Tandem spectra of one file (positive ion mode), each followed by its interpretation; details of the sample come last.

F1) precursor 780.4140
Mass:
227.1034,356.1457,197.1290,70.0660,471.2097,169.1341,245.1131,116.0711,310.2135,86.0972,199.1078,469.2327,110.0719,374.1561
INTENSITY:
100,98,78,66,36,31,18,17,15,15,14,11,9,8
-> Likely formula C36H57N7O12 ([M+H]+, ion C36H58N7O12+). Class: Polypeptides. Estimated probability 0.97. Eluted at 7.7 min.
Peak formulas, by exact mass: 471.2097 C20H31N4O9+ | 374.1561 C27H20NO+ | 310.2135 C16H28N3O3+ | 245.1131 C8H15N5O4+• | 227.1034 C10H15N2O4+ | 199.1078 C9H15N2O3+ | 197.1290 C10H17N2O2+ | 169.1341 C9H17N2O+ | 116.0711 C5H10NO2+ | 110.0719 C5H8N3+ | 86.0972 C5H12N+ | 70.0660 C4H8N+

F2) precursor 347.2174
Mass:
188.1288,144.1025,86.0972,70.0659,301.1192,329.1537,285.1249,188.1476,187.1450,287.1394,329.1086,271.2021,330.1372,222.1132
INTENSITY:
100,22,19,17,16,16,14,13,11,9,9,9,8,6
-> Likely formula C16H30N2O6 ([M+H]+, ion C16H31N2O6+). Class: Carboxylic acids and derivatives. Estimated probability 0.98. Eluted at 7.7 min.
Peak formulas, by exact mass: 271.2021 C14H27N2O3+ loss of C2H4O3 | 188.1288 C9H18NO3+ loss of C7H13NO3 | 187.1450 C9H19N2O2+ loss of C7H12O4 | 144.1025 C7H14NO2+ | 86.0972 C5H12N+ | 70.0659 C4H8N+

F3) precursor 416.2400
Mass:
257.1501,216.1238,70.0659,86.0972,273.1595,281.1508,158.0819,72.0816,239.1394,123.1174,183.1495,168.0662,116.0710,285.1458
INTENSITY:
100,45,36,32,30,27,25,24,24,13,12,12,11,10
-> Likely formula C19H33N3O7 ([M+H]+, ion C19H34N3O7+). Estimated probability 0.92. Eluted at 7.7 min.
Peak formulas, by exact mass: 285.1458 C13H21N2O5+ loss of C6H13NO2 | 281.1508 C14H21N2O4+ loss of C5H13NO3 | 257.1501 C12H21N2O4+ loss of C7H13NO3 | 239.1394 C12H19N2O3+ loss of C7H15NO4 | 216.1238 C10H18NO4+ | 183.1495 C10H19N2O+ | 168.0662 C8H10NO3+ | 158.0819 C7H12NO3+ | 123.1174 C9H15+ | 116.0710 C5H10NO2+ | 86.0972 C5H12N+ | 72.0816 C4H10N+ | 70.0659 C4H8N+

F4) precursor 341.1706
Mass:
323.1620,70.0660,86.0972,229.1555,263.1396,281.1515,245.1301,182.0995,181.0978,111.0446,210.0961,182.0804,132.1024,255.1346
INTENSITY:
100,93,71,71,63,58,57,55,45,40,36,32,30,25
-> Likely formula C16H24N2O6 ([M+H]+, ion C16H25N2O6+). Estimated probability 0.98. Eluted at 7.7 min.
Peak formulas, by exact mass: 323.1620 C16H23N2O5+ loss of H2O | 281.1515 C14H21N2O4+ loss of C2H4O2 | 263.1396 C14H19N2O3+ loss of C2H6O3 | 255.1346 C12H19N2O4+ loss of C4H6O2 | 245.1301 C14H17N2O2+ loss of C2H8O4 | 229.1555 C11H21N2O3+ loss of C5H4O3 | 181.0978 C9H13N2O2+ loss of C7H12O4 | 132.1024 C6H14NO2+ | 111.0446 C6H7O2+ | 86.0972 C5H12N+ | 70.0660 C4H8N+

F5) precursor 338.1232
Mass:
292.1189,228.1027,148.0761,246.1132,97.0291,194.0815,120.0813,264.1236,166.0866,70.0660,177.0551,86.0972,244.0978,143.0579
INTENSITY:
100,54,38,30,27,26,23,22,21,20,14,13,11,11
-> Ion formula C16H20NO7+; adduct and structure open. Estimated probability 1.00. Eluted at 7.7 min.
Peak formulas, by exact mass: 292.1189 C15H18NO5+ loss of CH2O2 | 264.1236 C14H18NO4+ loss of C2H2O3 | 246.1132 C14H16NO3+ loss of C2H4O4 | 244.0978 C14H14NO3+ loss of C2H6O4 | 228.1027 C14H14NO2+ loss of C2H6O5 | 194.0815 C10H12NO3+ loss of C6H8O4 | 177.0551 C10H9O3+ loss of C6H11NO4 | 166.0866 C9H12NO2+ loss of C7H8O5 | 148.0761 C9H10NO+ loss of C7H10O6 | 120.0813 C8H10N+ | 97.0291 C5H5O2+ | 86.0972 C5H12N+ | 70.0660 C4H8N+

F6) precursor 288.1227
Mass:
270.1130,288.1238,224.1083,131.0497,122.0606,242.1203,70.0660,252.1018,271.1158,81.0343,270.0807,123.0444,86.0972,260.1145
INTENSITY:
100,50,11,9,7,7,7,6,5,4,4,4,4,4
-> Likely formula C16H17NO4 ([M+H]+, ion C16H18NO4+). Estimated probability 0.88. Eluted at 7.7 min.
Peak formulas, by exact mass: 288.1238 precursor | 270.1130 C16H16NO3+ loss of H2O | 224.1083 C15H14NO+ loss of CH2O2 + H2O | 131.0497 C9H7O+ loss of C7H11NO3 | 122.0606 C7H8NO+ loss of C9H10O3 | 81.0343 C5H5O+ | 70.0660 C4H8N+

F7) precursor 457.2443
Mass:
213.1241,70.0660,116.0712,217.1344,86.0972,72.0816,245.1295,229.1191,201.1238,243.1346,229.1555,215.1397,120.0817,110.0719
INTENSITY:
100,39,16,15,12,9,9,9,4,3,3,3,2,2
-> Ion formula C24H33N4O5+; adduct and structure open. Estimated probability 1.00. Eluted at 7.7 min.
Peak formulas, by exact mass: 245.1295 C14H17N2O2+ | 229.1191 C10H17N2O4+ | 217.1344 C13H17N2O+ | 213.1241 C10H17N2O3+ | 116.0712 C5H10NO2+ | 86.0972 C5H12N+ | 72.0816 C4H10N+ | 70.0660 C4H8N+

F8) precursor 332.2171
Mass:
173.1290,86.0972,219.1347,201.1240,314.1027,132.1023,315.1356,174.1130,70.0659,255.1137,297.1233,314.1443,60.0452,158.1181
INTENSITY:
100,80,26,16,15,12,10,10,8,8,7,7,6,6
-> Likely formula C15H29N3O5 ([M+H]+, ion C15H30N3O5+). Estimated probability 0.98. Eluted at 7.7 min.
Peak formulas, by exact mass: 219.1347 C9H19N2O4+ loss of C6H11NO | 201.1240 C9H17N2O3+ loss of C6H13NO2 | 174.1130 C8H16NO3+ loss of C7H14N2O2 | 173.1290 C8H17N2O2+ loss of C7H13NO3 | 158.1181 C8H16NO2+ loss of C7H14N2O3 | 132.1023 C6H14NO2+ | 86.0972 C5H12N+ | 70.0659 C4H8N+ | 60.0452 C2H6NO+

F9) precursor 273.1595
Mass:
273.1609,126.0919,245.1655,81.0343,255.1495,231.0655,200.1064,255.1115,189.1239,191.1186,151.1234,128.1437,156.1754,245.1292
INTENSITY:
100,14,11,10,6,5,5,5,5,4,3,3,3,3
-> Ion formula C16H21N2O2+; adduct and structure open. This ion alone may not settle the call. Estimated probability 0.94. Eluted at 7.7 min.
Peak formulas, by exact mass: 273.1609 precursor | 255.1495 C16H19N2O+ loss of H2O | 245.1655 C15H21N2O+ loss of CO | 245.1292 C14H17N2O2+ loss of C2H4 | 191.1186 C11H15N2O+ loss of C5H6O | 151.1234 C9H15N2+ loss of C7H6O2 | 126.0919 C7H12NO+ loss of C9H9NO | 81.0343 C5H5O+ loss of C11H16N2O

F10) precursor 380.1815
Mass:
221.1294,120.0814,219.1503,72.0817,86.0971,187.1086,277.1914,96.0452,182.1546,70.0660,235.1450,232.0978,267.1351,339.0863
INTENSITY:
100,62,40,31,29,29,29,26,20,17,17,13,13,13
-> Likely formula C18H25N3O6 ([M+H]+, ion C18H26N3O6+). Estimated probability 0.98. Eluted at 7.7 min.
Peak formulas, by exact mass: 277.1914 C16H25N2O2+ loss of C2HNO4 | 267.1351 C13H19N2O4+ loss of C5H7NO2 | 235.1450 C13H19N2O2+ loss of C5H7NO4 | 232.0978 C13H14NO3+ loss of C5H12N2O3 | 221.1294 C12H17N2O2+ loss of C6H9NO4 | 219.1503 C13H19N2O+ loss of C5H7NO5 | 187.1086 C8H15N2O3+ loss of C10H11NO3 | 182.1546 C11H20NO+ loss of C7H6N2O5 | 120.0814 C8H10N+ | 96.0452 C5H6NO+ | 86.0971 C5H12N+ | 72.0817 C4H10N+ | 70.0660 C4H8N+

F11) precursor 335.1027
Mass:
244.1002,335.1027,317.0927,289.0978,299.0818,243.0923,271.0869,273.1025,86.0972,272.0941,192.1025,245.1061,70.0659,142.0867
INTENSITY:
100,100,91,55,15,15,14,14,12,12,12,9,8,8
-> Likely formula C19H14N2O4 ([M+H]+, ion C19H15N2O4+). Estimated probability 0.86. Eluted at 7.7 min.
Peak formulas, by exact mass: 335.1027 precursor | 317.0927 C19H13N2O3+ loss of H2O | 289.0978 C18H13N2O2+ loss of CH2O2 | 271.0869 C18H11N2O+ loss of CH2O2 + H2O | 244.1002 C17H12N2+• | 243.0923 C17H11N2+ loss of C2H4O4

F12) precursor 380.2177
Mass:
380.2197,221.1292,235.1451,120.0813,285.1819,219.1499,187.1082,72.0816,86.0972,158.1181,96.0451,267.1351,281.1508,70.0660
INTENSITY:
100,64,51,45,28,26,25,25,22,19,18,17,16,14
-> Likely formula C19H29N3O5 ([M+H]+, ion C19H30N3O5+). Estimated probability 0.95. Eluted at 7.7 min.
Peak formulas, by exact mass: 380.2197 precursor | 285.1819 C14H25N2O4+ loss of C5H5NO | 281.1508 C14H21N2O4+ loss of C5H9NO | 267.1351 C13H19N2O4+ loss of C6H11NO | 235.1451 C13H19N2O2+ loss of C6H11NO3 | 221.1292 C12H17N2O2+ loss of C7H13NO3 | 219.1499 C13H19N2O+ loss of C6H11NO4 | 187.1082 C8H15N2O3+ loss of C11H15NO2 | 158.1181 C8H16NO2+ | 120.0813 C8H10N+ | 96.0451 C5H6NO+ | 86.0972 C5H12N+ | 72.0816 C4H10N+ | 70.0660 C4H8N+

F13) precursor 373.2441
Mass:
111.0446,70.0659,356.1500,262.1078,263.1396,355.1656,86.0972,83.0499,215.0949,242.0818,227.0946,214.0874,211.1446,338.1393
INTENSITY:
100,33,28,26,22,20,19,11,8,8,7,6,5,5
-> Ion formula C17H33N4O5+; adduct and structure open. This ion alone may not settle the call. Estimated probability 0.95. Eluted at 7.7 min.
Peak formulas, by exact mass: 263.1396 C14H19N2O3+ loss of C3H14N2O2 | 211.1446 C11H19N2O2+ loss of C6H14N2O3 | 111.0446 C6H7O2+ | 86.0972 C5H12N+ | 83.0499 C5H7O+ | 70.0659 C4H8N+

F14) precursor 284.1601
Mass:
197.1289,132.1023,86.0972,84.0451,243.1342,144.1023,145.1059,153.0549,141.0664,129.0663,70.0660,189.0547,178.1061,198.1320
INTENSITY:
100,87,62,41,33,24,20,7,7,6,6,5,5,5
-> Ion formula probably C13H22N3O4+. This ion alone may not settle the call. Estimated probability 0.87. Eluted at 7.8 min.
Peak formulas, by exact mass: 243.1342 C11H19N2O4+ loss of C2H3N | 197.1289 C10H17N2O2+ loss of C3H5NO2 | 153.0549 C8H9O3+ loss of C5H13N3O | 144.1023 C7H14NO2+ loss of C6H8N2O2 | 141.0664 C6H9N2O2+ loss of C7H13NO2 | 132.1023 C6H14NO2+ loss of C7H8N2O2 | 129.0663 C5H9N2O2+ loss of C8H13NO2 | 86.0972 C5H12N+ loss of C8H10N2O4 | 84.0451 C4H6NO+ | 70.0660 C4H8N+

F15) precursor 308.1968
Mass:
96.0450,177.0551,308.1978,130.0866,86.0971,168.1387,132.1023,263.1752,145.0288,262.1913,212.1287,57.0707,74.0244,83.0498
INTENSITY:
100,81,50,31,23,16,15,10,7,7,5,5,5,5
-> Ion formula probably C16H26N3O3+. Estimated probability 0.82. Eluted at 7.8 min.
Peak formulas, by exact mass: 308.1978 precursor | 212.1287 C11H18NO3+ loss of C5H8N2 | 177.0551 C10H9O3+ loss of C6H17N3 | 168.1387 C10H18NO+ loss of C6H8N2O2 | 145.0288 C9H5O2+ loss of C7H21N3O | 132.1023 C6H14NO2+ loss of C10H12N2O | 130.0866 C6H12NO2+ loss of C10H14N2O | 96.0450 C5H6NO+ | 86.0971 C5H12N+ | 83.0498 C5H7O+ | 74.0244 C2H4NO2+ | 57.0707 C4H9+

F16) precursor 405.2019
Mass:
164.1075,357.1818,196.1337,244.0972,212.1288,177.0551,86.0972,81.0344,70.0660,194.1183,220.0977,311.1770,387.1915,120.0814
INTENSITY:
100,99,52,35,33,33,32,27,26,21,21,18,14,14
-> Ion formula C21H29N2O6+; adduct and structure open. Estimated probability 0.98. Eluted at 7.8 min.
Peak formulas, by exact mass: 357.1818 C20H25N2O4+ loss of CH4O2 | 311.1770 C19H23N2O2+ loss of C2H6O4 | 244.0972 C14H14NO3+ loss of C7H15NO3 | 220.0977 C12H14NO3+ loss of C9H15NO3 | 212.1288 C11H18NO3+ loss of C10H11NO3 | 196.1337 C11H18NO2+ | 194.1183 C11H16NO2+ | 177.0551 C10H9O3+ | 164.1075 C10H14NO+ | 120.0814 C8H10N+ | 86.0972 C5H12N+ | 81.0344 C5H5O+ | 70.0660 C4H8N+

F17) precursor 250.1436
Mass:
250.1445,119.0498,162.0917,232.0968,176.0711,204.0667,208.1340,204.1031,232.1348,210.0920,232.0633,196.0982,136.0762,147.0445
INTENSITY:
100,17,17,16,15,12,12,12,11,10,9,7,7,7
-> Ion formula C14H20NO3+; adduct and structure open. Estimated probability 1.00. Eluted at 7.8 min.
Peak formulas, by exact mass: 250.1445 precursor | 232.1348 C14H18NO2+ loss of H2O | 208.1340 C12H18NO2+ loss of C2H2O | 204.1031 C12H14NO2+ loss of C2H6O | 196.0982 C10H14NO3+ loss of C4H6 | 176.0711 C10H10NO2+ loss of C4H10O | 162.0917 C10H12NO+ loss of C4H8O2 | 147.0445 C9H7O2+ loss of C5H13NO | 136.0762 C8H10NO+ loss of C6H10O2 | 119.0498 C8H7O+ loss of C6H13NO2

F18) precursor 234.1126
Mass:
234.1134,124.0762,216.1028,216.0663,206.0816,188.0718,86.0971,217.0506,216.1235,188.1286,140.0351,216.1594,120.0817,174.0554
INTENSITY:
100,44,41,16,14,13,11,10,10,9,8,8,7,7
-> Ion formula C13H16NO3+; adduct and structure open. Estimated probability 0.99. Eluted at 7.8 min.
Peak formulas, by exact mass: 234.1134 precursor | 216.1028 C13H14NO2+ loss of H2O | 206.0816 C11H12NO3+ loss of C2H4 | 188.0718 C11H10NO2+ loss of C2H6O | 174.0554 C10H8NO2+ loss of C3H8O | 140.0351 C6H6NO3+ loss of C7H10 | 124.0762 C7H10NO+ loss of C6H6O2 | 120.0817 C8H10N+ loss of C5H6O3 | 86.0971 C5H12N+ loss of C8H4O3

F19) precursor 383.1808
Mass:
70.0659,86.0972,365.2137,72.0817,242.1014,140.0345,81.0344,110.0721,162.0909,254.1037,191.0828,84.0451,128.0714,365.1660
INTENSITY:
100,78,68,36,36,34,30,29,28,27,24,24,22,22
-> Ion formula C18H27N2O7+; adduct and structure open. This ion alone may not settle the call. Estimated probability 0.91. Eluted at 7.8 min.
Peak formulas, by exact mass: 254.1037 C12H16NO5+ loss of C6H11NO2 | 191.0828 C10H11N2O2+ loss of C8H16O5 | 140.0345 C6H6NO3+ | 128.0714 C6H10NO2+ | 86.0972 C5H12N+ | 84.0451 C4H6NO+ | 81.0344 C5H5O+ | 72.0817 C4H10N+ | 70.0659 C4H8N+

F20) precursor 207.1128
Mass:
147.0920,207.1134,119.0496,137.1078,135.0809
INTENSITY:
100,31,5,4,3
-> Ion formula C11H15N2O2+; adduct and structure open. Estimated probability 0.99. Eluted at 7.8 min.
Peak formulas, by exact mass: 207.1134 precursor | 147.0920 C9H11N2+ loss of C2H4O2 | 119.0496 C8H7O+ loss of C3H8N2O

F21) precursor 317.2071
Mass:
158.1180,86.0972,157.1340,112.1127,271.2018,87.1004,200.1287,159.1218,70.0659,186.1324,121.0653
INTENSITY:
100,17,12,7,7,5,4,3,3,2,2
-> Likely formula C15H28N2O5 ([M+H]+, ion C15H29N2O5+). Estimated probability 0.97. Eluted at 7.8 min.
Peak formulas, by exact mass: 158.1180 C8H16NO2+ loss of C7H13NO3 | 157.1340 C8H17N2O+ loss of C7H12O4 | 112.1127 C7H14N+ | 86.0972 C5H12N+
Structure candidates for C15H28N2O5 [M+H]+, most likely first: CC(C)CC(NC(=O)C(C)NC(CC(C)C)C(=O)O)C(=O)O (in silico): 0.09 | CCC(C)C(NC(=O)C(C)NC(CC(C)C)C(=O)O)C(=O)O (in silico): 0.04 | not listed: 0.87

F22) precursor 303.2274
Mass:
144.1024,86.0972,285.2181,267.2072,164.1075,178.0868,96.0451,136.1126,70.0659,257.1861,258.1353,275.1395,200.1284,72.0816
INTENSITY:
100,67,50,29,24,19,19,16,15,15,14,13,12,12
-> Ion formula probably C15H31N2O4+. Estimated probability 0.55. Eluted at 7.8 min.
Peak formulas, by exact mass: 285.2181 C15H29N2O3+ loss of H2O | 267.2072 C15H27N2O2+ loss of 2 H2O | 200.1284 C10H18NO3+ loss of C5H13NO | 164.1075 C10H14NO+ loss of C5H17NO3 | 144.1024 C7H14NO2+ loss of C8H17NO2 | 136.1126 C9H14N+ loss of C6H17NO4 | 96.0451 C5H6NO+ | 86.0972 C5H12N+ | 72.0816 C4H10N+ | 70.0659 C4H8N+

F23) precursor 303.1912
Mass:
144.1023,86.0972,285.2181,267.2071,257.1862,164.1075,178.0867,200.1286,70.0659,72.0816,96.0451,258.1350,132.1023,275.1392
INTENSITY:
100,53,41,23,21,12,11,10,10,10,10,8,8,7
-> Likely formula C14H26N2O5 ([M+H]+, ion C14H27N2O5+). Class: Carboxylic acids and derivatives. Estimated probability 0.99. Eluted at 7.8 min.
Peak formulas, by exact mass: 258.1350 C12H20NO5+ loss of C2H7N | 257.1862 C13H25N2O3+ loss of CH2O2 | 200.1286 C10H18NO3+ loss of C4H9NO2 | 164.1075 C10H14NO+ loss of C4H13NO4 | 144.1023 C7H14NO2+ loss of C7H13NO3 | 132.1023 C6H14NO2+ loss of C8H13NO3 | 96.0451 C5H6NO+ | 86.0972 C5H12N+ | 72.0816 C4H10N+ | 70.0659 C4H8N+
Structure candidates for C14H26N2O5 [M+H]+, most likely first: CC(C)CC(NCC(=O)NC(CC(C)C)C(=O)O)C(=O)O (in silico): 0.07 | CCC(C)C(NC(=O)CNC(CC(C)C)C(=O)O)C(=O)O (in silico): 0.04 | CCC(C)C(NCC(=O)NC(CC(C)C)C(=O)O)C(=O)O (in silico): 0.03 | not listed: 0.86

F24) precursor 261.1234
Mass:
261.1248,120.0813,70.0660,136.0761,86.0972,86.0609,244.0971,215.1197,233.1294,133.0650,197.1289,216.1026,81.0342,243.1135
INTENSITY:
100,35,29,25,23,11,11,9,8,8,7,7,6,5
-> Ion formula C14H17N2O3+; adduct and structure open. Estimated probability 1.00. Eluted at 7.8 min.
Peak formulas, by exact mass: 261.1248 precursor | 244.0971 C14H14NO3+ loss of NH3 | 243.1135 C14H15N2O2+ loss of H2O | 233.1294 C13H17N2O2+ loss of CO | 216.1026 C13H14NO2+ loss of CH3NO | 215.1197 C13H15N2O+ loss of CH2O2 | 136.0761 C8H10NO+ loss of C6H7NO2 | 133.0650 C9H9O+ loss of C5H8N2O2 | 120.0813 C8H10N+ loss of C6H7NO3 | 86.0972 C5H12N+ loss of C9H5NO3 | 86.0609 C4H8NO+ loss of C10H9NO2 | 81.0342 C5H5O+ loss of C9H12N2O2 | 70.0660 C4H8N+ loss of C10H9NO3

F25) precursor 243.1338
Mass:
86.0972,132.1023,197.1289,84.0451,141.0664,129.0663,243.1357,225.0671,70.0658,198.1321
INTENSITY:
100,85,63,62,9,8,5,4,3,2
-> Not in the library, but it fragments like Pyroglutamylvaline (CC(C)C(NC(=O)C1CCC(=O)N1)C(=O)O) offset by +14.0157 = +CH2. Formula C11H18N2O4, [M+H]+. Likely change: one more CH2 (methylated form or homolog). The link is tentative. Eluted at 7.8 min.
Peak formulas, by exact mass: 243.1357 precursor | 197.1289 C10H17N2O2+ loss of CH2O2 | 132.1023 C6H14NO2+ loss of C5H5NO2 | 129.0663 C5H9N2O2+ loss of C6H10O2 | 86.0972 C5H12N+ loss of C6H7NO4 | 84.0451 C4H6NO+ loss of C7H13NO3 | 70.0658 C4H8N+ loss of C7H11NO4

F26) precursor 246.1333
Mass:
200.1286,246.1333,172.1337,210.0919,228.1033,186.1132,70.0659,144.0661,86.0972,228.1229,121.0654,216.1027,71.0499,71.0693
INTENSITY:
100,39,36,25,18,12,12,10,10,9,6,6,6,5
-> Likely formula C11H19NO5 ([M+H]+, ion C11H20NO5+). Estimated probability 1.00. Eluted at 7.8 min.
Peak formulas, by exact mass: 246.1333 precursor | 200.1286 C10H18NO3+ loss of CH2O2 | 186.1132 C9H16NO3+ loss of C2H4O2 | 172.1337 C9H18NO2+ loss of C2H2O3 | 144.0661 C6H10NO3+ loss of C5H10O2 | 121.0654 C8H9O+ loss of C3H11NO4 | 86.0972 C5H12N+ loss of C6H8O5 | 71.0499 C4H7O+ loss of C7H13NO4 | 70.0659 C4H8N+ loss of C7H12O5

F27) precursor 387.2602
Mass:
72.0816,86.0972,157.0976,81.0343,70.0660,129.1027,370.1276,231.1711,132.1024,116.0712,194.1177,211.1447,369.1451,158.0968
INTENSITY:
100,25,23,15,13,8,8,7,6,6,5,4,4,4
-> Likely formula C18H34N4O5 ([M+H]+, ion C18H35N4O5+). Estimated probability 0.98. Eluted at 7.8 min.
Peak formulas, by exact mass: 231.1711 C11H23N2O3+ loss of C7H12N2O2 | 211.1447 C11H19N2O2+ loss of C7H16N2O3 | 194.1177 C11H16NO2+ loss of C7H19N3O3 | 158.0968 C11H12N+ | 157.0976 C7H13N2O2+ | 132.1024 C6H14NO2+ | 129.1027 C6H13N2O+ | 116.0712 C5H10NO2+ | 86.0972 C5H12N+ | 81.0343 C5H5O+ | 72.0816 C4H10N+ | 70.0660 C4H8N+

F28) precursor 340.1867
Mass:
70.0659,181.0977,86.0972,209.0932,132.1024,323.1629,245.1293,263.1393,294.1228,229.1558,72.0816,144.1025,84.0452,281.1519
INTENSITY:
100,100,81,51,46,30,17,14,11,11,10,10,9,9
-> Likely formula C16H25N3O5 ([M+H]+, ion C16H26N3O5+). Estimated probability 0.74. Eluted at 7.8 min.
Peak formulas, by exact mass: 294.1228 C14H18N2O5+• | 263.1393 C14H19N2O3+ loss of C2H7NO2 | 245.1293 C14H17N2O2+ loss of C2H9NO3 | 229.1558 C11H21N2O3+ loss of C5H5NO2 | 209.0932 C10H13N2O3+ loss of C6H13NO2 | 181.0977 C9H13N2O2+ loss of C7H13NO3 | 144.1025 C7H14NO2+ loss of C9H12N2O3 | 132.1024 C6H14NO2+ | 86.0972 C5H12N+ | 84.0452 C4H6NO+ | 72.0816 C4H10N+ | 70.0659 C4H8N+
Structure candidates for C16H25N3O5 [M+H]+, most likely first: CCC(C)C(NC(=O)C1CCC(=O)N1)C(=O)N1CCCC1C(=O)O: 0.06 | CC(C)CC(NC(=O)C1CCCN1C(=O)C1CCC(=O)N1)C(=O)O (in silico): 0.03 | CCC(C)C(NC(=O)C1CCCN1C(=O)C1CCC(=O)N1)C(=O)O (in silico): 0.03 | not listed: 0.88

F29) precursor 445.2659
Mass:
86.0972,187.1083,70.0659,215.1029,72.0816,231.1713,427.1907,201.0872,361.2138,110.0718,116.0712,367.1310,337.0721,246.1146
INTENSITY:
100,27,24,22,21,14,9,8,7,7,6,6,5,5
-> Likely formula C20H36N4O7 ([M+H]+, ion C20H37N4O7+). Estimated probability 0.99. Eluted at 7.8 min.
Peak formulas, by exact mass: 231.1713 C11H23N2O3+ | 215.1029 C9H15N2O4+ | 201.0872 C8H13N2O4+ | 187.1083 C8H15N2O3+ | 116.0712 C5H10NO2+ | 110.0718 C5H8N3+ | 86.0972 C5H12N+ | 72.0816 C4H10N+ | 70.0659 C4H8N+

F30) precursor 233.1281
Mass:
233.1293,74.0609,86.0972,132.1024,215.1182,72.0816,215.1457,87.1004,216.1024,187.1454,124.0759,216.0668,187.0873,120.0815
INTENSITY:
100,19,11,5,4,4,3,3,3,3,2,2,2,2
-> Ion formula C13H17N2O2+; adduct and structure open. Estimated probability 0.96. Eluted at 7.8 min.
Peak formulas, by exact mass: 233.1293 precursor | 216.1024 C13H14NO2+ loss of NH3 | 215.1182 C13H15N2O+ loss of H2O | 187.0873 C11H11N2O+ loss of C2H6O | 124.0759 C7H10NO+ loss of C6H7NO | 120.0815 C8H10N+ loss of C5H7NO2 | 86.0972 C5H12N+ loss of C8H5NO2 | 74.0609 C3H8NO+ loss of C10H9NO | 72.0816 C4H10N+ loss of C9H7NO2

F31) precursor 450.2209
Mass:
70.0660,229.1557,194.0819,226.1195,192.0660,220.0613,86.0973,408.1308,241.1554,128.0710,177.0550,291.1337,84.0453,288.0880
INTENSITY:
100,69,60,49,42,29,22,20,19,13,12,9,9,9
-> Ion formula C20H33N3NaO7+; adduct and structure open. This ion alone may not settle the call. Estimated probability 0.97. Eluted at 7.8 min.
Peak formulas, by exact mass: 291.1337 C13H20N2NaO4+ loss of C7H13NO3 | 241.1554 C12H21N2O3+ | 229.1557 C11H21N2O3+ | 226.1195 C10H16N3O3+ | 220.0613 C11H10NO4+ | 194.0819 C10H12NO3+ | 192.0660 C10H10NO3+ | 177.0550 C10H9O3+ | 128.0710 C6H10NO2+ | 86.0973 C5H12N+ | 84.0453 C4H6NO+ | 70.0660 C4H8N+

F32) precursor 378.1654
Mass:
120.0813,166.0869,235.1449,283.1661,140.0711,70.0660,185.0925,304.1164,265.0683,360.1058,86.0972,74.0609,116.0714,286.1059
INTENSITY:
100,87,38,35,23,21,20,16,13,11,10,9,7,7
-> Ion formula C18H24N3O6+; adduct and structure open. Estimated probability 0.98. Eluted at 7.8 min.
Peak formulas, by exact mass: 235.1449 C13H19N2O2+ loss of C5H5NO4 | 185.0925 C8H13N2O3+ loss of C10H11NO3 | 166.0869 C9H12NO2+ | 140.0711 C7H10NO2+ | 120.0813 C8H10N+ | 116.0714 C5H10NO2+ | 86.0972 C5H12N+ | 74.0609 C3H8NO+ | 70.0660 C4H8N+
Structure candidates for C18H25N3O7 [M+H-H2O]+, most likely first: Glu-Thr-Phe, CC(O)C(NC(=O)C(N)CCC(=O)O)C(=O)NC(Cc1ccccc1)C(=O)O: 0.12 | not listed: 0.88

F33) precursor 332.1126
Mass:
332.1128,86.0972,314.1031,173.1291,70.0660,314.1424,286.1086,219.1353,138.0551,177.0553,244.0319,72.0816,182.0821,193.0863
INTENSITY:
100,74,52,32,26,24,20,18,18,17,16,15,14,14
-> Ion formula C17H18NO6+; adduct and structure open. Estimated probability 0.95. Eluted at 7.8 min.
Peak formulas, by exact mass: 332.1128 precursor | 314.1031 C17H16NO5+ loss of H2O | 286.1086 C16H16NO4+ loss of CH2O2 | 193.0863 C11H13O3+ loss of C6H5NO3 | 182.0821 C9H12NO3+ loss of C8H6O3 | 177.0553 C10H9O3+ loss of C7H9NO3 | 138.0551 C7H8NO2+ loss of C10H10O4 | 86.0972 C5H12N+ | 72.0816 C4H10N+ | 70.0660 C4H8N+

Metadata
Source given for the study: cereal vinegar sediment (food)
MS platform: Q Exactive HF-X
Method: positive mode, HSS T3, Q Exactive HF-X
Material: cereal vinegar sediment
Extract: 80% methanol
Data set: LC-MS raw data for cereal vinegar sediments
Keywords: cereal vinegar sediment, LC-MS
Accession: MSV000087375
